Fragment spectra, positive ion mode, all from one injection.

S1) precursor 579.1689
205.0459 8% = C9H10NaO4+ / 237.0728 9% = C10H14NaO5+ / 365.0857 13% / 577.2009 6% / 579.1686 100% = C25H32NaO14+ precursor
Result: Ion formula C25H32NaO14+; adduct and structure open. Estimated probability 0.94. Observed at 3.5 min.
Structure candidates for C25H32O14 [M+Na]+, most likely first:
CC(=CCCC(=CCO)C(=O)O)C(=O)OC1C2OC2(C)C2C(OC3OC(CO)C(O)C(=O)C3O)OC=CC12O (in silico) (10%)
other (90%)

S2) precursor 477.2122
85.0289 8% = C4H5O2+ / 107.0498 4% = C7H7O+ / 151.0374 12% / 199.0757 18% = C13H11O2+ / 200.0761 5% / 211.0735 28% / 213.0905 14% = C14H13O2+ / 219.0824 6% / 223.0753 44% = C15H11O2+ / 224.0791 8% / 225.0900 20% = C15H13O2+ / 237.0903 47% = C16H13O2+ / 238.0944 11% / 250.1000 6% / 251.1049 21% = C17H15O2+ / 252.1096 5% / 253.1225 5% = C17H17O2+ / 261.1276 16% = C19H17O+ / 279.1376 100% = C19H19O2+ / 280.1400 21% / 297.1479 82% = C19H21O3+ / 298.1512 26%
Result: C25H33O9+; most likely C25H32O9 as [M+H]+. No structure assigned. Estimated probability 0.98. Observed at 4.4 min.

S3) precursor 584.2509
106.0290 21% = C6H4NO+ / 107.0482 23% = C7H7O+ / 109.0296 5% = C6H5O2+ / 124.0398 61% = C6H6NO2+ / 161.0976 9% / 166.0490 6% = C8H8NO3+ / 177.0544 5% = C10H9O3+ / 184.0743 19% = C12H10NO+ / 187.1125 9% = C13H15O+ / 232.0582 8% / 250.0719 16% = C12H12NO5+ / 251.0733 5% / 268.0818 100% = C12H14NO6+ / 269.0856 10% / 281.1545 7% = C19H21O2+ / 286.0920 28% = C12H16NO7+ / 287.0983 6% / 558.0165 8% / 581.2902 12% / 581.3652 22% / 582.2851 7% / 582.3311 7%
Result: C31H38NO10+; most likely C31H37NO10 as [M+H]+. No structure assigned. Estimated probability 0.93. Observed at 4.5 min.
Structure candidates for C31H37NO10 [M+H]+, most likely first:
O=C(OCC1OC(OC(CCc2ccc(O)cc2)CC(O)CCc2ccc(O)cc2)C(O)C(O)C1O)c1cccnc1 (in silico) (20%)
other (80%)

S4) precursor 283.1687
107.0494 100% = C7H7O+ / 108.0529 6% / 133.0644 14% = C9H9O+ / 147.0803 14% = C10H11O+ / 211.0766 8% = C14H11O2+
Result: Ion formula C19H23O2+; adduct and structure open. Estimated probability 1.00. Observed at 4.7 min.
Structure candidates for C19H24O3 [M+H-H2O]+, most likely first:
Centrolobol, Oc1ccc(CCCCC(O)CCc2ccc(O)cc2)cc1 (10%)
other (90%)

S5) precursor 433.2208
107.0489 83% = C7H7O+ / 131.0486 100% = C9H7O+ / 133.0630 19% / 145.0636 14% = C10H9O+ / 147.0805 26% = C10H11O+ / 149.0576 23% / 157.0681 12% / 159.0803 19% = C11H11O+ / 171.0775 11% / 173.0584 14% = C11H9O2+ / 173.0954 16% = C12H13O+ / 181.0465 15% / 185.0615 16% / 187.1112 30% = C13H15O+ / 189.1266 12% = C13H17O+ / 203.0705 14% = C12H11O3+ / 207.0667 13% = C11H11O4+ / 213.1239 17% / 307.1742 22% = C14H27O7+ / 361.1769 12% = C24H25O3+ / 431.2034 20% / 433.2218 51% = C24H33O7+ precursor
Result: C24H33O7+; most likely C24H32O7 as [M+H]+. No structure assigned. Estimated probability 0.83. Observed at 4.7 min.

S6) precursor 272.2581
86.0618 8% / 100.0768 24% = C5H10NO+ / 106.0842 5% / 114.9175 5% / 118.0855 6% = C5H12NO2+ / 254.2478 100% = C16H32NO+ / 255.2549 13% / 256.2616 9% / 272.2606 17% = C16H34NO2+ precursor
Result: C16H34NO2+; most likely C16H33NO2 as [M+H]+. No structure assigned. Estimated probability 0.81. Observed at 5.9 min.
Structure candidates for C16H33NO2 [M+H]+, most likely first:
CCCCCCCCCCCCN1CCOC(O)C1 (in silico) (11%)
other (89%)

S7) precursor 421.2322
120.9653 3% / 146.9809 45% = C2H5NaO4P+ / 193.0887 3% / 203.0426 10% / 221.0545 31% = C6H15NaO5P+ / 321.1424 68% = C12H27NaO6P+ / 322.1493 10% / 333.1725 4% / 337.2022 3% / 351.1772 4% / 365.1324 4% / 369.1907 4% / 377.2093 3% / 419.1787 16% / 419.2761 5% / 421.2314 100% = C18H39NaO7P+ precursor
Result: Ion formula C18H39NaO7P+; adduct and structure open. Likely class: Organic phosphoric acids and derivatives. Estimated probability 1.00. Observed at 7.4 min.

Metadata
Organism or sample type: Homo sapiens
Acquired on: maXis
Preparation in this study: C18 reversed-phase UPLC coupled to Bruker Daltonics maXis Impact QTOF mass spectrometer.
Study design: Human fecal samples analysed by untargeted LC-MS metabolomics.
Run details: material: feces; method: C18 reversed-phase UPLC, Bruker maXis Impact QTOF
Study: ONR - Human- QTOF
